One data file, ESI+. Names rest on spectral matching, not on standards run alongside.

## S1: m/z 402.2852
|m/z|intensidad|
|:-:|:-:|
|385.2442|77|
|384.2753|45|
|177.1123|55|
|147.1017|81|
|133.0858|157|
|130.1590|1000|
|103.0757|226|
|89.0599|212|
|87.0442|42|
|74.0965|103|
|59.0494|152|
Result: Level 4: C21H39NO6 | [M+H]+. tR 3.5 min.
Peak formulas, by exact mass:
- 384.2753 = C21H38NO5+ (H2O lost)
- 147.1017 = C7H15O3+
- 130.1590 = C8H20N+
- 103.0757 = C5H11O2+
- 87.0442 = C4H7O2+
- 74.0965 = C4H12N+
- 59.0494 = C3H7O+

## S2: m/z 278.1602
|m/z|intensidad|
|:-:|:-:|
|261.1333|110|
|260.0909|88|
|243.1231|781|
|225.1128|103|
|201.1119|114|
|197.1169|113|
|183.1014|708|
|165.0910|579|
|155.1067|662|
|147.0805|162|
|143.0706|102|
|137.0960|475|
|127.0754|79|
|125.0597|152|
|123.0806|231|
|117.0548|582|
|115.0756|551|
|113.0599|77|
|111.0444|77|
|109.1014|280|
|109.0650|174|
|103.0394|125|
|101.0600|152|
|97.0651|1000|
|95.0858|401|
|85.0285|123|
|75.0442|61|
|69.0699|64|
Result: Likely formula C12H20O6 ([M+NH4]+, ion C12H24NO6+). Confidence 0.99. tR 3.5 min.
Peak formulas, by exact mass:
- 261.1333 = C12H21O6+ (NH3 lost)
- 243.1231 = C12H19O5+ (H2O + NH3 lost)
- 225.1128 = C12H17O4+ (2 H2O + NH3 lost)
- 201.1119 = C10H17O4+ (C2H7NO2 lost)
- 197.1169 = C11H17O3+ (CH7NO3 lost)
- 183.1014 = C10H15O3+ (C2H9NO3 lost)
- 165.0910 = C10H13O2+
- 155.1067 = C9H15O2+
- 147.0805 = C10H11O+
- 143.0706 = C7H11O3+
- 137.0960 = C9H13O+
- 127.0754 = C7H11O2+
- 125.0597 = C7H9O2+
- 123.0806 = C8H11O+
- 117.0548 = C5H9O3+
- 115.0756 = C6H11O2+
- 113.0599 = C6H9O2+
- 111.0444 = C6H7O2+
- 109.1014 = C8H13+
- 109.0650 = C7H9O+
- 103.0394 = C4H7O3+
- 101.0600 = C5H9O2+
- 97.0651 = C6H9O+
- 95.0858 = C7H11+
- 85.0285 = C4H5O2+
- 75.0442 = C3H7O2+
- 69.0699 = C5H9+

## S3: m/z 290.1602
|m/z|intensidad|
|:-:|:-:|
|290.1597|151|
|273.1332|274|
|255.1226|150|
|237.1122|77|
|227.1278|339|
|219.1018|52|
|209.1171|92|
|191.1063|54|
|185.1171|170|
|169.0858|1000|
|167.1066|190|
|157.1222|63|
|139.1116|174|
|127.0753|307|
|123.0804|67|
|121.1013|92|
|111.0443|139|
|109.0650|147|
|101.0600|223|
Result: Ion formula C13H24NO6+; adduct and structure open. Confidence 0.98. tR 3.6 min.
Peak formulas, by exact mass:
- 290.1597 = C13H24NO6+ (precursor)
- 273.1332 = C13H21O6+ (NH3 lost)
- 255.1226 = C13H19O5+ (H2O + NH3 lost)
- 237.1122 = C13H17O4+ (2 H2O + NH3 lost)
- 227.1278 = C12H19O4+ (CH5NO2 lost)
- 219.1018 = C13H15O3+ (H9NO3 lost)
- 209.1171 = C12H17O3+ (CH7NO3 lost)
- 191.1063 = C12H15O2+ (CH9NO4 lost)
- 185.1171 = C10H17O3+
- 169.0858 = C9H13O3+
- 167.1066 = C10H15O2+
- 157.1222 = C9H17O2+
- 139.1116 = C9H15O+
- 127.0753 = C7H11O2+
- 123.0804 = C8H11O+
- 121.1013 = C9H13+
- 111.0443 = C6H7O2+
- 109.0650 = C7H9O+
- 101.0600 = C5H9O2+

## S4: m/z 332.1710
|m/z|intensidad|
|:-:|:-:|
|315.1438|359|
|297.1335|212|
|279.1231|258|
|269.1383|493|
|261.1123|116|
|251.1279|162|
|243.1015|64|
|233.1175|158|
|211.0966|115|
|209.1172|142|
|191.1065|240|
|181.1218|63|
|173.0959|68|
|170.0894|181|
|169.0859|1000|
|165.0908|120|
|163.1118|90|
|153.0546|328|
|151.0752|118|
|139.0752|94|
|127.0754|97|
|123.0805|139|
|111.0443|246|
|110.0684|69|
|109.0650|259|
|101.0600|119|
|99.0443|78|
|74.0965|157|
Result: Ion formula C15H26NO7+; adduct and structure open. Confidence 0.99. tR 3.6 min.
Peak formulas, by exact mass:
- 315.1438 = C15H23O7+ (NH3 lost)
- 297.1335 = C15H21O6+ (H2O + NH3 lost)
- 279.1231 = C15H19O5+ (2 H2O + NH3 lost)
- 269.1383 = C14H21O5+ (CH5NO2 lost)
- 261.1123 = C15H17O4+ (H9NO3 lost)
- 251.1279 = C14H19O4+ (CH7NO3 lost)
- 243.1015 = C15H15O3+ (H11NO4 lost)
- 233.1175 = C14H17O3+ (CH9NO4 lost)
- 211.0966 = C11H15O4+
- 209.1172 = C12H17O3+
- 191.1065 = C12H15O2+
- 181.1218 = C11H17O2+
- 173.0959 = C12H13O+
- 169.0859 = C9H13O3+
- 165.0908 = C10H13O2+
- 163.1118 = C11H15O+
- 153.0546 = C8H9O3+
- 151.0752 = C9H11O2+
- 139.0752 = C8H11O2+
- 127.0754 = C7H11O2+
- 123.0805 = C8H11O+
- 111.0443 = C6H7O2+
- 109.0650 = C7H9O+
- 101.0600 = C5H9O2+
- 99.0443 = C5H7O2+

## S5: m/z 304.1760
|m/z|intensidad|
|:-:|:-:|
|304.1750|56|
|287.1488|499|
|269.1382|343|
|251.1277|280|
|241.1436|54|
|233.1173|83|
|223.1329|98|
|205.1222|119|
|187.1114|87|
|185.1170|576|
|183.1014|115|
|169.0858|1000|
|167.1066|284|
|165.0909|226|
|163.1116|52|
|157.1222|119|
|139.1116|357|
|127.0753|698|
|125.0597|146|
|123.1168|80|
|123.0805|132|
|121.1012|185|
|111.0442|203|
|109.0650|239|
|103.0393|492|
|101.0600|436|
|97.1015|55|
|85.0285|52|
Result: Likely formula C14H22O6 ([M+NH4]+, ion C14H26NO6+). Confidence 0.99. tR 3.5 min.
Peak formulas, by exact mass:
- 304.1750 = C14H26NO6+ (precursor)
- 287.1488 = C14H23O6+ (NH3 lost)
- 269.1382 = C14H21O5+ (H2O + NH3 lost)
- 251.1277 = C14H19O4+ (2 H2O + NH3 lost)
- 241.1436 = C13H21O4+ (CH5NO2 lost)
- 233.1173 = C14H17O3+ (H9NO3 lost)
- 223.1329 = C13H19O3+ (CH7NO3 lost)
- 205.1222 = C13H17O2+ (CH9NO4 lost)
- 187.1114 = C13H15O+
- 185.1170 = C10H17O3+
- 183.1014 = C10H15O3+
- 169.0858 = C9H13O3+
- 167.1066 = C10H15O2+
- 165.0909 = C10H13O2+
- 163.1116 = C11H15O+
- 157.1222 = C9H17O2+
- 139.1116 = C9H15O+
- 127.0753 = C7H11O2+
- 125.0597 = C7H9O2+
- 123.1168 = C9H15+
- 123.0805 = C8H11O+
- 121.1012 = C9H13+
- 111.0442 = C6H7O2+
- 109.0650 = C7H9O+
- 103.0393 = C4H7O3+
- 101.0600 = C5H9O2+
- 97.1015 = C7H13+
- 85.0285 = C4H5O2+

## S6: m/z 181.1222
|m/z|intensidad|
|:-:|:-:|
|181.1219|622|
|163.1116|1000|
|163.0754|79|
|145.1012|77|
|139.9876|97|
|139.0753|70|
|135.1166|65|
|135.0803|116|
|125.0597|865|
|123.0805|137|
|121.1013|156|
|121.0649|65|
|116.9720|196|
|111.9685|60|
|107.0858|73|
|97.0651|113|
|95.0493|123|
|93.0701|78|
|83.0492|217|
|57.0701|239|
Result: Likely formula C11H16O2 ([M+H]+, ion C11H17O2+). Confidence 0.92. tR 3.6 min.
Peak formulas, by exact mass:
- 181.1219 = C11H17O2+ (precursor)
- 163.1116 = C11H15O+ (H2O lost)
- 145.1012 = C11H13+ (2 H2O lost)
- 139.0753 = C8H11O2+ (C3H6 lost)
- 135.1166 = C10H15+ (CH2O2 lost)
- 135.0803 = C9H11O+ (C2H6O lost)
- 125.0597 = C7H9O2+ (C4H8 lost)
- 123.0805 = C8H11O+ (C3H6O lost)
- 121.1013 = C9H13+ (C2H4O2 lost)
- 121.0649 = C8H9O+ (C3H8O lost)
- 107.0858 = C8H11+ (C3H6O2 lost)
- 97.0651 = C6H9O+ (C5H8O lost)
- 95.0493 = C6H7O+ (C5H10O lost)
- 93.0701 = C7H9+ (C4H8O2 lost)
- 83.0492 = C5H7O+ (C6H10O lost)
- 57.0701 = C4H9+
Possible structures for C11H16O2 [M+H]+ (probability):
- 10% 3-methyl-1-(7-oxabicyclo[2.2.1]heptan-2-yl)but-2-en-1-one, CC(C)=CC(=O)C1CC2CCC1O2
- 6% 2,2-dimethyl-5,6,7,8-tetrahydro-3H-chromen-4-one, CC1(C)CC(=O)C2=C(CCCC2)O1
- 3% CC(C)=CC(=O)CC1CCCC1=O (in silico)
- 81% not listed

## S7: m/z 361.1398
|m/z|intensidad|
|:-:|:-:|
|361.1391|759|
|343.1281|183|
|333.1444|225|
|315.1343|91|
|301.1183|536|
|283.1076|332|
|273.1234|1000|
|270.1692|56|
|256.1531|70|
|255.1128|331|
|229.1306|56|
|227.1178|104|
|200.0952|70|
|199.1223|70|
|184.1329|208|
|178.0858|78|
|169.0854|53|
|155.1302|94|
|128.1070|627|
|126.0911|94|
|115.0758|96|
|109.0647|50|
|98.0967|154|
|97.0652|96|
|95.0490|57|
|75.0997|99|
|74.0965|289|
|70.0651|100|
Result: Likely formula C18H20N2O6 ([M+H]+, ion C18H21N2O6+). Confidence 0.85. tR 3.6 min.
Peak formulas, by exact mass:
- 361.1391 = C18H21N2O6+ (precursor)
- 343.1281 = C18H19N2O5+ (H2O lost)
- 333.1444 = C17H21N2O5+ (CO lost)
- 315.1343 = C17H19N2O4+ (CH2O2 lost)
- 301.1183 = C16H17N2O4+ (C2H4O2 lost)
- 283.1076 = C16H15N2O3+ (C2H6O3 lost)
- 273.1234 = C15H17N2O3+ (C3H4O3 lost)
- 255.1128 = C15H15N2O2+
- 227.1178 = C14H15N2O+
- 199.1223 = C13H15N2+
- 178.0858 = C10H12NO2+
- 169.0854 = C9H13O3+
- 128.1070 = C7H14NO+
- 126.0911 = C7H12NO+
- 115.0758 = C6H11O2+
- 109.0647 = C7H9O+
- 98.0967 = C6H12N+
- 97.0652 = C6H9O+
- 95.0490 = C6H7O+
- 74.0965 = C4H12N+
- 70.0651 = C4H8N+

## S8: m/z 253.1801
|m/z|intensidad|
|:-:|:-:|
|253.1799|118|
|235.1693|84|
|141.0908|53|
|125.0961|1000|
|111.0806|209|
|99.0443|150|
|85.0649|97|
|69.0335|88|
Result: Ion formula C15H25O3+; adduct and structure open. Confidence 1.00. tR 3.6 min.
Peak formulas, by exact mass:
- 253.1799 = C15H25O3+ (precursor)
- 235.1693 = C15H23O2+ (H2O lost)
- 141.0908 = C8H13O2+
- 125.0961 = C8H13O+
- 111.0806 = C7H11O+
- 99.0443 = C5H7O2+
- 85.0649 = C5H9O+
- 69.0335 = C4H5O+

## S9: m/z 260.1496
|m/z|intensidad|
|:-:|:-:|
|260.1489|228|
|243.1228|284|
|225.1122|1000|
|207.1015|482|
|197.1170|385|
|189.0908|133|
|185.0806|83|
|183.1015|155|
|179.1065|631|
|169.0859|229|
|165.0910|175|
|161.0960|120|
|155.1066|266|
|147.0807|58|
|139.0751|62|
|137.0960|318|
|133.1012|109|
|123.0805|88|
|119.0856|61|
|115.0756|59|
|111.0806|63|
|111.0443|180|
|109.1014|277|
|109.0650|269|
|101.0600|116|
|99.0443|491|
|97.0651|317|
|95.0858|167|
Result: Ion formula C12H22NO5+; adduct and structure open. Confidence 1.00. tR 3.6 min.
Peak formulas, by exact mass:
- 260.1489 = C12H22NO5+ (precursor)
- 243.1228 = C12H19O5+ (NH3 lost)
- 225.1122 = C12H17O4+ (H2O + NH3 lost)
- 207.1015 = C12H15O3+ (2 H2O + NH3 lost)
- 197.1170 = C11H17O3+ (CH5NO2 lost)
- 189.0908 = C12H13O2+ (H9NO3 lost)
- 185.0806 = C9H13O4+ (C3H9NO lost)
- 183.1015 = C10H15O3+ (C2H7NO2 lost)
- 179.1065 = C11H15O2+ (CH7NO3 lost)
- 169.0859 = C9H13O3+ (C3H9NO2 lost)
- 165.0910 = C10H13O2+ (C2H9NO3 lost)
- 161.0960 = C11H13O+ (CH9NO4 lost)
- 155.1066 = C9H15O2+
- 147.0807 = C10H11O+
- 139.0751 = C8H11O2+
- 137.0960 = C9H13O+
- 133.1012 = C10H13+
- 123.0805 = C8H11O+
- 119.0856 = C9H11+
- 115.0756 = C6H11O2+
- 111.0806 = C7H11O+
- 111.0443 = C6H7O2+
- 109.1014 = C8H13+
- 109.0650 = C7H9O+
- 101.0600 = C5H9O2+
- 99.0443 = C5H7O2+
- 97.0651 = C6H9O+
- 95.0858 = C7H11+

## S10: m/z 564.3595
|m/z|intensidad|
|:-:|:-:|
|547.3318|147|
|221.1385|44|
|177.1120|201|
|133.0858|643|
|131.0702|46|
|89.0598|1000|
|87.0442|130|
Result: dodecaethylene glycol, C24H50O13, [M+NH4]+, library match (level 2). SMILES OCCOCCOCCOCCOCCOCCOCCOCCOCCOCCOCCOCCO. (Organic oxygen compounds > Organooxygen compounds). tR 3.6 min.
Peak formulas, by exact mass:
- 547.3318 = C24H51O13+ (NH3 lost)
- 221.1385 = C10H21O5+ (piece *CCOCCOCCOCCOCCO)
- 177.1120 = C8H17O4+ (piece *CCOCCOCCOCCO)
- 133.0858 = C6H13O3+ (piece *CCOCCOCCO)
- 131.0702 = C6H11O3+
- 89.0598 = C4H9O2+ (piece *CCOCCO)
- 87.0442 = C4H7O2+

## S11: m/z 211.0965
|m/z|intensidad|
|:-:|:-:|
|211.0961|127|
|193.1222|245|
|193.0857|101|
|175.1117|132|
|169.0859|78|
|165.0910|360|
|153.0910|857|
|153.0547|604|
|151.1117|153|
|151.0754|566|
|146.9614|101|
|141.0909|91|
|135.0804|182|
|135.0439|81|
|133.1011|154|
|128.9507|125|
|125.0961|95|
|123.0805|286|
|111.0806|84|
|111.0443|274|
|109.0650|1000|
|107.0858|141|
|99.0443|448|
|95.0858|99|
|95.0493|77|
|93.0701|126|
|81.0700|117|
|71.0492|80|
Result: Ion formula C11H15O4+; adduct and structure open. Confidence 1.00. tR 3.6 min.
Peak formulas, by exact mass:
- 211.0961 = C11H15O4+ (precursor)
- 193.0857 = C11H13O3+ (H2O lost)
- 169.0859 = C9H13O3+ (C2H2O lost)
- 165.0910 = C10H13O2+ (CH2O2 lost)
- 153.0910 = C9H13O2+ (C2H2O2 lost)
- 153.0547 = C8H9O3+ (C3H6O lost)
- 151.0754 = C9H11O2+ (C2H4O2 lost)
- 141.0909 = C8H13O2+ (C3H2O2 lost)
- 135.0804 = C9H11O+ (C2H4O3 lost)
- 135.0439 = C8H7O2+ (C3H8O2 lost)
- 133.1011 = C10H13+ (CH2O4 lost)
- 125.0961 = C8H13O+ (C3H2O3 lost)
- 123.0805 = C8H11O+ (C3H4O3 lost)
- 111.0806 = C7H11O+
- 111.0443 = C6H7O2+
- 109.0650 = C7H9O+
- 107.0858 = C8H11+
- 99.0443 = C5H7O2+
- 95.0858 = C7H11+
- 95.0493 = C6H7O+
- 93.0701 = C7H9+
- 81.0700 = C6H9+
- 71.0492 = C4H7O+

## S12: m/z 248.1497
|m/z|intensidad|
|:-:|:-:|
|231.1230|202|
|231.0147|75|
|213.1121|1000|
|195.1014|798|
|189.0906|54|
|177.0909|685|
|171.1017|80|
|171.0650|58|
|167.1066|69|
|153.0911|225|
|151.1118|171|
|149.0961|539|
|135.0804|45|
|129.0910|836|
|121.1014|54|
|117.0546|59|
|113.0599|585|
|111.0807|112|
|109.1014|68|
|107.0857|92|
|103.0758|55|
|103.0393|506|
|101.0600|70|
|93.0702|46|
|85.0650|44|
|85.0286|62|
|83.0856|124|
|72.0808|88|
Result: Ion formula C11H22NO5+; adduct and structure open. Confidence 1.00. tR 3.5 min.
Peak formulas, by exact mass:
- 231.1230 = C11H19O5+ (NH3 lost)
- 213.1121 = C11H17O4+ (H2O + NH3 lost)
- 195.1014 = C11H15O3+ (2 H2O + NH3 lost)
- 177.0909 = C11H13O2+ (H9NO3 lost)
- 171.1017 = C9H15O3+ (C2H7NO2 lost)
- 171.0650 = C8H11O4+ (C3H11NO lost)
- 167.1066 = C10H15O2+ (CH7NO3 lost)
- 153.0911 = C9H13O2+ (C2H9NO3 lost)
- 151.1118 = C10H15O+ (CH7NO4 lost)
- 149.0961 = C10H13O+ (CH9NO4 lost)
- 135.0804 = C9H11O+
- 129.0910 = C7H13O2+
- 121.1014 = C9H13+
- 117.0546 = C5H9O3+
- 113.0599 = C6H9O2+
- 111.0807 = C7H11O+
- 109.1014 = C8H13+
- 107.0857 = C8H11+
- 103.0758 = C5H11O2+
- 103.0393 = C4H7O3+
- 101.0600 = C5H9O2+
- 93.0702 = C7H9+
- 85.0650 = C5H9O+
- 85.0286 = C4H5O2+
- 83.0856 = C6H11+

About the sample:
Source given for the study: Cyanobacteria
Mass spectrometer: Q Exactive
Study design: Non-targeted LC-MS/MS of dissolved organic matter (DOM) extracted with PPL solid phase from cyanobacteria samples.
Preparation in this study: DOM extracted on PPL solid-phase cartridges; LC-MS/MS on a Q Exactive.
Material: dissolved organic matter PPL extract
Extract: PPL solid phase extraction
Title: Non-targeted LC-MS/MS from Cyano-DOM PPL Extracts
